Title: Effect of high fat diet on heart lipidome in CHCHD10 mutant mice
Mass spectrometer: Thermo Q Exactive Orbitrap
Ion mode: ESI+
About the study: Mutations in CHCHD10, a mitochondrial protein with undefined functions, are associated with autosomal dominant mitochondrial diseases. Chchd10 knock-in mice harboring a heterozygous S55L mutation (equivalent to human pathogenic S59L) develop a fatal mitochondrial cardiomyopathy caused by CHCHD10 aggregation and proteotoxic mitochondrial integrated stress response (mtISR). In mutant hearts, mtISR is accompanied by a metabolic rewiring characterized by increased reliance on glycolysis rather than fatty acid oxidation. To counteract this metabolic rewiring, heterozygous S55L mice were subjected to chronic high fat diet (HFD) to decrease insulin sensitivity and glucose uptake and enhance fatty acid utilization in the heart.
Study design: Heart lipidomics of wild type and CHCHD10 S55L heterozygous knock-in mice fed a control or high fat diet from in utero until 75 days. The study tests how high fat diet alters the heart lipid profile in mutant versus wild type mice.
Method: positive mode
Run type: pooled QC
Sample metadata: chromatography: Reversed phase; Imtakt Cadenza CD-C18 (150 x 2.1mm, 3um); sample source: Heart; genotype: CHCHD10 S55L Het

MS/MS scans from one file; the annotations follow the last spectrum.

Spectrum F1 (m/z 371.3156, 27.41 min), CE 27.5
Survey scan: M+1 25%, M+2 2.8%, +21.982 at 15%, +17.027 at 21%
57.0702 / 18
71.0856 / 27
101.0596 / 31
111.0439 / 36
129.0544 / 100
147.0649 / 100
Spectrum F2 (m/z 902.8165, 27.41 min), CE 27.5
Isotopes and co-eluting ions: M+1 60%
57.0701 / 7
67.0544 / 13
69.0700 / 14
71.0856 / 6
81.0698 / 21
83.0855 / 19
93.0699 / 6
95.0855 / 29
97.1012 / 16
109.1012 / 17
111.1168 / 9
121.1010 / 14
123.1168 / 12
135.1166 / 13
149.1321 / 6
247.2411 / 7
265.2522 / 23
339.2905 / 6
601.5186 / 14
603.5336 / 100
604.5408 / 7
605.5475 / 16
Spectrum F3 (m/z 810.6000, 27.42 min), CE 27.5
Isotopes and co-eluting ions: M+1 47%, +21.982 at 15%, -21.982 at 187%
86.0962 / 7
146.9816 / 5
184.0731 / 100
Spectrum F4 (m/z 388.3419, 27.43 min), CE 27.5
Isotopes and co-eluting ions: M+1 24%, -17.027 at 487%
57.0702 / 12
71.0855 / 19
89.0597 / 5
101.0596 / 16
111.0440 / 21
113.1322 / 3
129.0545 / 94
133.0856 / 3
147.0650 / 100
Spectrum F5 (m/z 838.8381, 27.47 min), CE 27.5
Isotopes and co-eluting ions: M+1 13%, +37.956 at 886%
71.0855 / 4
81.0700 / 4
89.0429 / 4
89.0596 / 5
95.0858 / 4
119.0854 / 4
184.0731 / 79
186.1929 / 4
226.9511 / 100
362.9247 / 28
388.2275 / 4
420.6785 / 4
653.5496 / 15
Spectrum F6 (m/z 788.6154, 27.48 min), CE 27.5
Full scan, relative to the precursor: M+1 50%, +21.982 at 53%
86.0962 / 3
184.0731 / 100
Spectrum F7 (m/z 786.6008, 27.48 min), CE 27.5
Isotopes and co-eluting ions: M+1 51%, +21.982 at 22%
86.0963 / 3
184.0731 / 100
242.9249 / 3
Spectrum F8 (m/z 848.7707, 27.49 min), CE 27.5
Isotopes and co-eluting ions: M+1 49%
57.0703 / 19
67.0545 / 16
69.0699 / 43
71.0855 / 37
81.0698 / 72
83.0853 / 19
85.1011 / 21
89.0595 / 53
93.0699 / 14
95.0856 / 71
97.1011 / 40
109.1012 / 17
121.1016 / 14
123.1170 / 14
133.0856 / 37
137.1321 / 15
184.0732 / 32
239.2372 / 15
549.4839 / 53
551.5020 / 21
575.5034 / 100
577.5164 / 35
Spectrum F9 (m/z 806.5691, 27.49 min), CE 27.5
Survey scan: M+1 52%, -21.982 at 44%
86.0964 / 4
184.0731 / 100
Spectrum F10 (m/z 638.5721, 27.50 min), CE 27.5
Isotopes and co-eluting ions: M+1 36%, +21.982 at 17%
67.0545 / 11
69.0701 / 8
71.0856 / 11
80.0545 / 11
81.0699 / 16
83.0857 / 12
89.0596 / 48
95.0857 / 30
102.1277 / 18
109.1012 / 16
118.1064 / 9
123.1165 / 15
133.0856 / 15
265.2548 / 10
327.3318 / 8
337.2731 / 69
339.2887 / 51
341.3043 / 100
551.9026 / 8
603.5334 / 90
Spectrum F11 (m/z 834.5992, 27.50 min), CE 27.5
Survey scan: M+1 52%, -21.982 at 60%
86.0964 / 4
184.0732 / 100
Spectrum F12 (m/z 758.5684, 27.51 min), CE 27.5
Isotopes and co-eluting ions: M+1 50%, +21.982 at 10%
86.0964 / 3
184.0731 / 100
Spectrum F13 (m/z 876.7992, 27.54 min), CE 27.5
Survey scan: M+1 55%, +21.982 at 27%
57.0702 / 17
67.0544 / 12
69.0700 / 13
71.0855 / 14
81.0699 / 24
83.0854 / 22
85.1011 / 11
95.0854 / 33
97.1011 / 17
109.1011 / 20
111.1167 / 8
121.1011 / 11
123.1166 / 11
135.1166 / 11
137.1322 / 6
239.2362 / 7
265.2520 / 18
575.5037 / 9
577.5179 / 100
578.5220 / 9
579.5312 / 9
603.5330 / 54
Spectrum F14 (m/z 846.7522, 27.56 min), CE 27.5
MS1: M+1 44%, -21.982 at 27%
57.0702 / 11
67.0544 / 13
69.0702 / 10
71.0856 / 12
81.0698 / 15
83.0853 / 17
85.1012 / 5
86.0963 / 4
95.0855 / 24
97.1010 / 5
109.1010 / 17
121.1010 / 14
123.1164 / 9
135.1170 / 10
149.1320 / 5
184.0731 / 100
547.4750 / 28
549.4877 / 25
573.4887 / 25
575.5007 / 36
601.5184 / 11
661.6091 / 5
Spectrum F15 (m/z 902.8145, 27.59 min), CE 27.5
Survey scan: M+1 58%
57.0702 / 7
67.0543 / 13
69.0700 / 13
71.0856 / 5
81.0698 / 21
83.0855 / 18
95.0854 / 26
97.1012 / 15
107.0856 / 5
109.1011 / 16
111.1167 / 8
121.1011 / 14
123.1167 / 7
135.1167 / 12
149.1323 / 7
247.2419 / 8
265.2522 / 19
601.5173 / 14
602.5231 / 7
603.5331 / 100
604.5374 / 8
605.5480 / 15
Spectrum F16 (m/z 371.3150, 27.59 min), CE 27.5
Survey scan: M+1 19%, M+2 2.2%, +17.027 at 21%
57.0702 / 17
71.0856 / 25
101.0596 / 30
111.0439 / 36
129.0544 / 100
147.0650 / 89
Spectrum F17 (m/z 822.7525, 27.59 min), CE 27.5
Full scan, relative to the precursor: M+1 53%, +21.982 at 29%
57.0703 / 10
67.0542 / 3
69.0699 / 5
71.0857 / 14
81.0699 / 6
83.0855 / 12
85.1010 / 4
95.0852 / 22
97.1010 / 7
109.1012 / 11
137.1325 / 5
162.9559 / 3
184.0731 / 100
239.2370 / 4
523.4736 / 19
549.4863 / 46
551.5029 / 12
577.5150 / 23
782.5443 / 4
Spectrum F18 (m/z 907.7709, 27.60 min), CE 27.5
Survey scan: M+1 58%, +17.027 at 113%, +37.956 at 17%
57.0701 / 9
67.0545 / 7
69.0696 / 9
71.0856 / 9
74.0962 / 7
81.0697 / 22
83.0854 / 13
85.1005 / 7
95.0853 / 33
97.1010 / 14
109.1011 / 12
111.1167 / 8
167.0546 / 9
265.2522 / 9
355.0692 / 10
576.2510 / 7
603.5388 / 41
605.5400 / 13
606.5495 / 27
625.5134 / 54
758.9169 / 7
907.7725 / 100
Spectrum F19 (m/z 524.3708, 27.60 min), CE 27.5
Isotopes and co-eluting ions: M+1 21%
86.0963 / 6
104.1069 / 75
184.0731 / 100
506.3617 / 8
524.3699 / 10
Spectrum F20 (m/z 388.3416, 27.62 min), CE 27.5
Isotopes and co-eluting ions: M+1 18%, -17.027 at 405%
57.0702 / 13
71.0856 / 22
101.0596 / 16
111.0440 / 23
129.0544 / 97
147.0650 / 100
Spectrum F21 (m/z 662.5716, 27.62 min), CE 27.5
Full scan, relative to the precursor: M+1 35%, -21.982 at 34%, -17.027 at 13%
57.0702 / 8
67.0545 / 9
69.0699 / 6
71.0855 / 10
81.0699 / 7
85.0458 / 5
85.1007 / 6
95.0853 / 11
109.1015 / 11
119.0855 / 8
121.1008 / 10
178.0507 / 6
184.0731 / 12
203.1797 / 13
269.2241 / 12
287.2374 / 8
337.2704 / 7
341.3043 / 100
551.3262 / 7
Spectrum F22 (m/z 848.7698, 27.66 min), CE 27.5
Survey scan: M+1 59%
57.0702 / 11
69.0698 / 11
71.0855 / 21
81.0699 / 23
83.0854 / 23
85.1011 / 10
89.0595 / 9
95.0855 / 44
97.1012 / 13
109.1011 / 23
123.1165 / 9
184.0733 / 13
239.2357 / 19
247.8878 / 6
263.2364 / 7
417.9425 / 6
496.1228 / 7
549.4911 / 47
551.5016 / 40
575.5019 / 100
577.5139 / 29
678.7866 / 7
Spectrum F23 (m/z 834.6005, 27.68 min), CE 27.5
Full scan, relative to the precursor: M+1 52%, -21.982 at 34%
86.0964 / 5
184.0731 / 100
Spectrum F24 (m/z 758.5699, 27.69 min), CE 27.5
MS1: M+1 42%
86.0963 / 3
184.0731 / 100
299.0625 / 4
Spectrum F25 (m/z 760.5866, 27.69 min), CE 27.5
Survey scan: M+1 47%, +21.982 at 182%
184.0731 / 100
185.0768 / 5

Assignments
F1 (371.3156): C22H42O4, seen as [M+H]+. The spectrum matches Di(2-ethylhexyl) adipate, CCCCC(CC)COC(=O)CCCCC(=O)OCC(CC)CCCC (MSI level 2). (Fatty Acyls).
Assigned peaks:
  147.0649 C6H11O4+
  129.0544 C6H9O3+
  111.0439 C6H7O2+
  101.0596 C5H9O2+
  71.0856 C5H11+
  57.0702 C4H9+ from *CCCC
F2 (902.8165): triacylglycerol; TG 54:3; C57H104O6; [M+NH4]+.
Assigned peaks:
  605.5475 C39H73O4+
  603.5336 C39H71O4+
  601.5186 C39H69O4+
  265.2522 C18H33O+
  247.2411 C18H31+
  149.1321 C11H17+
  135.1166 C10H15+
  123.1168 C9H15+
  121.1010 C9H13+
  111.1168 C8H15+
  109.1012 C8H13+
  97.1012 C7H13+
  95.0855 C7H11+
  93.0699 C7H9+
  83.0855 C6H11+
  81.0698 C6H9+
  71.0856 C5H11+
  69.0700 C5H9+
  67.0544 C5H7+
  57.0701 C4H9+
F3 (810.6000): C46H85NO8P+; most likely C46H84NO8P as [M+H]+. No structure assigned. Class: Glycerophospholipids.
Assigned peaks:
  86.0962 C5H12N+
F4 (388.3419): Ion formula C22H46NO4+; adduct and structure open. Class: Fatty Acyls.
Assigned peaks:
  147.0650 C6H11O4+
  129.0545 C6H9O3+
  111.0440 C6H7O2+
  101.0596 C5H9O2+
  71.0855 C5H11+
  57.0702 C4H9+
F5 (838.8381): Not annotated.
F6 (788.6154): C44H87NO8P+; most likely C44H86NO8P as [M+H]+. No structure assigned. Class: Glycerophospholipids.
F7 (786.6008): Ion formula C44H85NO8P+; adduct and structure open. Class: Glycerophospholipids.
F8 (848.7707): triacylglycerol; TG 50:2; C53H98O6; [M+NH4]+.
Assigned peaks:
  577.5164 C37H69O4+
  575.5034 C37H67O4+
  551.5020 C35H67O4+
  239.2372 C16H31O+
  137.1321 C10H17+
  123.1170 C9H15+
  121.1016 C9H13+
  109.1012 C8H13+
  97.1011 C7H13+
  95.0856 C7H11+
  93.0699 C7H9+
  85.1011 C6H13+
  83.0853 C6H11+
  81.0698 C6H9+
  71.0855 C5H11+
  69.0699 C5H9+
  67.0545 C5H7+
  57.0703 C4H9+
F9 (806.5691): Fragments are those of a phosphatidylcholine. Mass fits PC 38:6, C46H80NO8P, as [M+H]+.
F10 (638.5721): Ion formula C39H76NO5+; adduct and structure open. Class: Glycerolipids.
Assigned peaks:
  603.5334 C39H71O4+ (loss of H2O + NH3)
  341.3043 C21H41O3+
  339.2887 C21H39O3+
  337.2731 C21H37O3+
  123.1165 C9H15+
  109.1012 C8H13+
  95.0857 C7H11+
  83.0857 C6H11+
  81.0699 C6H9+
  71.0856 C5H11+
  69.0701 C5H9+
  67.0545 C5H7+
F11 (834.5992): Lipid PC 40:6 (C48H84NO8P, [M+H]+); chains and positions are not fixed.
Assigned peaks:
  86.0964 C5H12N+
F12 (758.5684): Level 3: PC 34:2 | C42H80NO8P | [M+H]+.
F13 (876.7992): Level 3: TG 52:2 | C55H102O6 | [M+NH4]+. Only the total of carbons and double bonds is known.
Assigned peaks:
  603.5330 C39H71O4+
  577.5179 C37H69O4+
  575.5037 C37H67O4+
  265.2520 C18H33O+
  239.2362 C16H31O+
  137.1322 C10H17+
  135.1166 C10H15+
  123.1166 C9H15+
  121.1011 C9H13+
  111.1167 C8H15+
  109.1011 C8H13+
  97.1011 C7H13+
  95.0854 C7H11+
  85.1011 C6H13+
  83.0854 C6H11+
  81.0699 C6H9+
  71.0855 C5H11+
  69.0700 C5H9+
  67.0544 C5H7+
  57.0702 C4H9+
F14 (846.7522): [M+NH4]+ of TG 50:3, C53H96O6 (rule-based lipid annotation). Sum composition; the individual chains are not resolved.
Assigned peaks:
  601.5184 C39H69O4+
  575.5007 C37H67O4+
  573.4887 C37H65O4+
  549.4877 C35H65O4+
  149.1320 C11H17+
  135.1170 C10H15+
  123.1164 C9H15+
  121.1010 C9H13+
  109.1010 C8H13+
  97.1010 C7H13+
  95.0855 C7H11+
  85.1012 C6H13+
  83.0853 C6H11+
  81.0698 C6H9+
  71.0856 C5H11+
  69.0702 C5H9+
  67.0544 C5H7+
  57.0702 C4H9+
F15 (902.8145): triacylglycerol; TG 54:3; C57H104O6; [M+NH4]+.
Assigned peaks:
  605.5480 C39H73O4+
  603.5331 C39H71O4+
  601.5173 C39H69O4+
  265.2522 C18H33O+
  247.2419 C18H31+
  149.1323 C11H17+
  135.1167 C10H15+
  123.1167 C9H15+
  121.1011 C9H13+
  111.1167 C8H15+
  109.1011 C8H13+
  107.0856 C8H11+
  97.1012 C7H13+
  95.0854 C7H11+
  83.0855 C6H11+
  81.0698 C6H9+
  71.0856 C5H11+
  69.0700 C5H9+
  67.0543 C5H7+
  57.0702 C4H9+
F16 (371.3150): C22H42O4, seen as [M+H]+. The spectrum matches Di(2-ethylhexyl) adipate, CCCCC(CC)COC(=O)CCCCC(=O)OCC(CC)CCCC (MSI level 2). Class: Fatty Acyls.
Assigned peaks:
  147.0650 C6H11O4+
  129.0544 C6H9O3+
  111.0439 C6H7O2+
  101.0596 C5H9O2+
  71.0856 C5H11+
  57.0702 C4H9+ from *CCCC
F17 (822.7525): Lipid: TG 48:1 (C51H96O6, [M+NH4]+).
Assigned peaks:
  551.5029 C35H67O4+
  549.4863 C35H65O4+
  239.2370 C16H31O+
  137.1325 C10H17+
  109.1012 C8H13+
  97.1010 C7H13+
  95.0852 C7H11+
  85.1010 C6H13+
  83.0855 C6H11+
  81.0699 C6H9+
  71.0857 C5H11+
  69.0699 C5H9+
  57.0703 C4H9+
F18 (907.7709): Ion formula probably C57H104NaO6+.
Assigned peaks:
  907.7725 precursor
  625.5134 C39H70NaO4+
  265.2522 C18H33O+
  167.0546 C5H11O6+
  111.1167 C8H15+
  109.1011 C8H13+
  97.1010 C7H13+
  95.0853 C7H11+
  85.1005 C6H13+
  83.0854 C6H11+
  81.0697 C6H9+
  71.0856 C5H11+
  69.0696 C5H9+
  67.0545 C5H7+
  57.0701 C4H9+
F19 (524.3708): [M+H]+ of LPC 18:0, C26H54NO7P (rule-based lipid annotation).
Assigned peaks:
  524.3699 precursor
  506.3617 C26H53NO6P+ (loss of H2O)
  104.1069 C5H14NO+
  86.0963 C5H12N+
F20 (388.3416): Ion formula C22H46NO4+; adduct and structure open. Class: Fatty Acyls.
Assigned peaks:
  147.0650 C6H11O4+
  129.0544 C6H9O3+
  111.0440 C6H7O2+
  101.0596 C5H9O2+
  71.0856 C5H11+
  57.0702 C4H9+
F21 (662.5716): Ion formula probably C41H76NO5+.
Assigned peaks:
  341.3043 C21H41O3+
  287.2374 C20H31O+
  203.1797 C15H23+
  121.1008 C9H13+
  119.0855 C9H11+
  109.1015 C8H13+
  95.0853 C7H11+
  85.1007 C6H13+
  81.0699 C6H9+
  71.0855 C5H11+
  69.0699 C5H9+
  67.0545 C5H7+
  57.0702 C4H9+
F22 (848.7698): triacylglycerol; TG 50:2; C53H98O6; [M+NH4]+.
Assigned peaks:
  575.5019 C37H67O4+
  551.5016 C35H67O4+
  263.2364 C18H31O+
  239.2357 C16H31O+
  123.1165 C9H15+
  109.1011 C8H13+
  97.1012 C7H13+
  95.0855 C7H11+
  85.1011 C6H13+
  83.0854 C6H11+
  81.0699 C6H9+
  71.0855 C5H11+
  69.0698 C5H9+
  57.0702 C4H9+
F23 (834.6005): Lipid PC 40:6 (C48H84NO8P, [M+H]+); chains and positions are not fixed.
Assigned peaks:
  86.0964 C5H12N+
F24 (758.5699): [M+H]+ of PC 34:2, C42H80NO8P (rule-based lipid annotation).
F25 (760.5866): Level 3: PC 34:1 | C42H82NO8P | [M+H]+. Sum composition; the individual chains are not resolved.
